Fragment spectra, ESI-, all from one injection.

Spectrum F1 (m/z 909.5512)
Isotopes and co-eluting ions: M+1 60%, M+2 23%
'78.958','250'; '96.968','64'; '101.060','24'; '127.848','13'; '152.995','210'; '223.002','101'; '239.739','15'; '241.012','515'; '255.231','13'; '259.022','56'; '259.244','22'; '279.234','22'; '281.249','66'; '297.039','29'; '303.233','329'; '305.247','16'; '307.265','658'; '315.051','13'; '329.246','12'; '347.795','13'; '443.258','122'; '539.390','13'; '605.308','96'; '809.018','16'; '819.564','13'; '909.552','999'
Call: Lipid: PI 20:2_20:4 (C49H83O13P, [M-H]-). Double-bond positions are not determined. Retention 251 s. Energy setting: 30.

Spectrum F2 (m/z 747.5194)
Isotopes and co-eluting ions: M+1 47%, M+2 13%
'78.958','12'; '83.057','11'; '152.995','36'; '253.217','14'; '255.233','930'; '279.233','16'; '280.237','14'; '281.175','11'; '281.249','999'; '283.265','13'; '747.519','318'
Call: phosphatidylglycerol (or its isomer BMP); PG 16:0_18:1; C40H77O10P; [M-H]-. Retention 251 s. Energy setting: 30.

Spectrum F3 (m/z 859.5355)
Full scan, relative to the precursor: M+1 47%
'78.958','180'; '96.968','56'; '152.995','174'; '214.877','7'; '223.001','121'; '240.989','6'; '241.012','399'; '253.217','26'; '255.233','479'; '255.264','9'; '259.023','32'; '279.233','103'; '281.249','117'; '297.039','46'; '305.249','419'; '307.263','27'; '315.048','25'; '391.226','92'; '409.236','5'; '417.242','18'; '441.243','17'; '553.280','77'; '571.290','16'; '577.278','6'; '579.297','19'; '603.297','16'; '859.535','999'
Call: Level 3: PI 16:0_20:3 | C45H81O13P | [M-H]-. Chain lengths come from the fragments; sn-positions and double-bond positions are open. Retention 251 s. Energy setting: 30.

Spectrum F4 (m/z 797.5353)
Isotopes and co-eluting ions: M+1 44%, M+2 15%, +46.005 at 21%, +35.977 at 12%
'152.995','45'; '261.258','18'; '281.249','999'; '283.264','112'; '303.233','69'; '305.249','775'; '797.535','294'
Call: Peaks explained: 305.249 C20H33O2-, 283.264 C18H35O2-, 281.249 C18H33O2-. [M-H]- of PG 18:1_20:3, C44H79O10P (rule-based lipid annotation). Retention 251 s. Energy setting: 30.

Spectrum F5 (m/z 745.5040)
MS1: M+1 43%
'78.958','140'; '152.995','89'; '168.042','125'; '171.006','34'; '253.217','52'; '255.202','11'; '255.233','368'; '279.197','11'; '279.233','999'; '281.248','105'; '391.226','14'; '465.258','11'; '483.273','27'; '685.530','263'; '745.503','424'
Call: Peaks explained: 281.248 C18H33O2-, 279.233 C18H31O2-, 255.233 C16H31O2-, 253.217 C16H29O2-. Level 3: PG 16:0_18:2 | C40H75O10P | [M-H]-. Retention 252 s. Energy setting: 30.

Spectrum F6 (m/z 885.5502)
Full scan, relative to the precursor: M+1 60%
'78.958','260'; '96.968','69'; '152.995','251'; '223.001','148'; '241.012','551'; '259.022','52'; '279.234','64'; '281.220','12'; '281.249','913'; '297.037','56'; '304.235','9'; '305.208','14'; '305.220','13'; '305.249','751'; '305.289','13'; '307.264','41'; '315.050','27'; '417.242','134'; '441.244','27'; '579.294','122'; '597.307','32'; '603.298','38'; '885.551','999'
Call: Level 3: PI 18:1_20:3 | C47H83O13P | [M-H]-. Retention 252 s. Energy setting: 30.

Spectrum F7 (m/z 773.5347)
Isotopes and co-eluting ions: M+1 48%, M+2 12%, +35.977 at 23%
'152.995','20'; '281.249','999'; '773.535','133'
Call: Likely formula C42H79O10P ([M-H]-, ion C42H78O10P-). Class: Glycerophospholipids. Confidence 0.93. Retention 252 s. Energy setting: 30.

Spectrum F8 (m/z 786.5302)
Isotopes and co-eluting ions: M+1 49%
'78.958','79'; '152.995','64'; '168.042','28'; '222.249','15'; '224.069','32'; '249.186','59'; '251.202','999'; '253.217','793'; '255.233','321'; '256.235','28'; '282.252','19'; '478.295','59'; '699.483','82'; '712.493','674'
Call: Fragments: 253.217 C16H29O2-, 251.202 C16H27O2-. PC 16:1_16:2, C40H74NO8P, [M+CH3COO]-; phosphatidylcholine by its class-specific fragments. Retention 253 s. Energy setting: 30.

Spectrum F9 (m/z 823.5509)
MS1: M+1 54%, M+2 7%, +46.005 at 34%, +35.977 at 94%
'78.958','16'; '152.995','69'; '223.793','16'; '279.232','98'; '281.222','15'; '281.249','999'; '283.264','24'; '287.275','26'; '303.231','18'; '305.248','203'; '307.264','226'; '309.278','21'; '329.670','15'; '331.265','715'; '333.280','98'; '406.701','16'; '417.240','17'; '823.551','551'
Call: Fragments: 333.280 C22H37O2-, 331.265 C22H35O2-, 307.264 C20H35O2-, 305.248 C20H33O2-, 281.249 C18H33O2-, 279.232 C18H31O2-. PG 18:1_22:4, C46H81O10P, [M-H]-; phosphatidylglycerol (or its isomer BMP) by its class-specific fragments. Retention 253 s. Energy setting: 30.

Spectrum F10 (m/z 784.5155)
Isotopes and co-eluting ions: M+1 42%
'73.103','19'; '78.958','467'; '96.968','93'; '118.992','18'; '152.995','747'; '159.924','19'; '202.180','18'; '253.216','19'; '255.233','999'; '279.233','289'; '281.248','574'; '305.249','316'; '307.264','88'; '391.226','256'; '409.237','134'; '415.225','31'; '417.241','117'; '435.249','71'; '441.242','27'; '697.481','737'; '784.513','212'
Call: PS 36:3, C42H76NO10P, [M-H]-; phosphatidylserine by its class-specific fragments. Retention 253 s. Energy setting: 30.

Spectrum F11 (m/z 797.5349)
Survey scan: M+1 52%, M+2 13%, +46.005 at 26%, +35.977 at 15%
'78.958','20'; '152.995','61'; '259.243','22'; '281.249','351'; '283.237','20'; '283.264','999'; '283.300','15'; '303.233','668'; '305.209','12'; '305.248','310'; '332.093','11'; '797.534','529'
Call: Assigned ions: 303.233 C20H31O2-, 283.264 C18H35O2-, 281.249 C18H33O2-. [M-H]- of PG 38:4, C44H79O10P (rule-based lipid annotation). Retention 254 s. Energy setting: 30.

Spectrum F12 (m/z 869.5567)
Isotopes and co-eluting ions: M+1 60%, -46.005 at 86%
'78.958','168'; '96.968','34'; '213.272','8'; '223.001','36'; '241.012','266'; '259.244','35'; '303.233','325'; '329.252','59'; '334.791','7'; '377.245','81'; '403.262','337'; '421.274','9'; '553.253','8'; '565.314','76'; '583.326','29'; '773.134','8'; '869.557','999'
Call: Fragments: 565.314 C27H50O10P-, 403.262 C21H40O5P-, 303.233 C20H31O2-, 241.012 C6H10O8P-. Ion formula C47H82O12P-; adduct and structure open. Class: Glycerophospholipids. Confidence 1.00. Retention 254 s. Energy setting: 30.

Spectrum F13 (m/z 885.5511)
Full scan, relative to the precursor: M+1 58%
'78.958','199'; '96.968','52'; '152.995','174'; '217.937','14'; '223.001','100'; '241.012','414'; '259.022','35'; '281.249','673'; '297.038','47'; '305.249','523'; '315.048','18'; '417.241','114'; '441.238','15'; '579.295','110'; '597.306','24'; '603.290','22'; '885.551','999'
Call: Level 3: PI 18:1_20:3 | C47H83O13P | [M-H]-. Retention 255 s. Energy setting: 30.

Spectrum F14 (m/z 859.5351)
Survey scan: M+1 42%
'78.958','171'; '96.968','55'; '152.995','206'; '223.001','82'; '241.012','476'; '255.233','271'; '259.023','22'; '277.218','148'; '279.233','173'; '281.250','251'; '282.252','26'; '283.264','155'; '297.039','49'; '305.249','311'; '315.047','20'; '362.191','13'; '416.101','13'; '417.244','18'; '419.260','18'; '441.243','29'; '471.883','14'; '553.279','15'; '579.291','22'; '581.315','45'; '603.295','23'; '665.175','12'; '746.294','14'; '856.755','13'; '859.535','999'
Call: Lipid: PI 36:3 (C45H81O13P, [M-H]-). Retention 255 s. Energy setting: 30.

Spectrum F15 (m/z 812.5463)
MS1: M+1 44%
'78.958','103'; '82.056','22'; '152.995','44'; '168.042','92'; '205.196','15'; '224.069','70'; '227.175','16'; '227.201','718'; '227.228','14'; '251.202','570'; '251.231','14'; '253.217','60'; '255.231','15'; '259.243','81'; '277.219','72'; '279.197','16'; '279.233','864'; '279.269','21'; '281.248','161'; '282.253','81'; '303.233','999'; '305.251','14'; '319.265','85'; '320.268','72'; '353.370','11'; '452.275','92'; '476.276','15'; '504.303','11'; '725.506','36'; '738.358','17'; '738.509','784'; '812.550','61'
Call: Fragment formulas: 738.509 C41H73NO8P-, 303.233 C20H31O2-, 279.233 C18H31O2-. phosphatidylcholine; PC 34:4; C42H76NO8P; [M+CH3COO]-. Retention 255 s. Energy setting: 30.

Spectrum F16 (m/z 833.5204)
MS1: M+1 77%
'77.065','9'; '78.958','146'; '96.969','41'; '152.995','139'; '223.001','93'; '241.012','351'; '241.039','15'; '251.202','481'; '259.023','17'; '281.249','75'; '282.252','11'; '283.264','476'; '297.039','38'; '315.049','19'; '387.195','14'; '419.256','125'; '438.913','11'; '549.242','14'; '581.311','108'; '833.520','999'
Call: Main product ions: 419.256 C21H40O6P-, 283.264 C18H35O2-, 251.202 C16H27O2-, 241.012 C6H10O8P-, 223.001 C6H8O7P-, 152.995 C3H6O5P-. Level 3: PI 16:2_18:0 | C43H79O13P | [M-H]-. Retention 256 s. Energy setting: 30.

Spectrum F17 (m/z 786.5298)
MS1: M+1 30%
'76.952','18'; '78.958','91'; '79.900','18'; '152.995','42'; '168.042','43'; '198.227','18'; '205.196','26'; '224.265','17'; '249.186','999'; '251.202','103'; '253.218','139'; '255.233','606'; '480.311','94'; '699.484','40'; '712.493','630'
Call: [M+CH3COO]- of PC 16:0_16:3, C40H74NO8P (rule-based lipid annotation). Retention 256 s. Energy setting: 30.

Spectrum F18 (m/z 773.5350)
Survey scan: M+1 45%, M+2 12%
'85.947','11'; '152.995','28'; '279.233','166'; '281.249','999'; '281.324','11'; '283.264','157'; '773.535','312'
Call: Head-group and chain ions give phosphatidylglycerol (or its isomer BMP): PG 18:1_18:1, C42H79O10P, [M-H]-. Retention 257 s. Energy setting: 30.

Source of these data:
Species: Homo sapiens
Mass spectrometer: Thermo Q Exactive HF hybrid Orbitrap
Preparation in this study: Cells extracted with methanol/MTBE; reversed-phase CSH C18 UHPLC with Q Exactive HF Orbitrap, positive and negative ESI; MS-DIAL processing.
Material: iPSC-derived cardiomyocytes
Genotype: HADHA mutant
Mass range: lowmz
Method: reversed phase C18, negative mode
Time: 12 days
Treatment: fatty acid supplementation
Dataset: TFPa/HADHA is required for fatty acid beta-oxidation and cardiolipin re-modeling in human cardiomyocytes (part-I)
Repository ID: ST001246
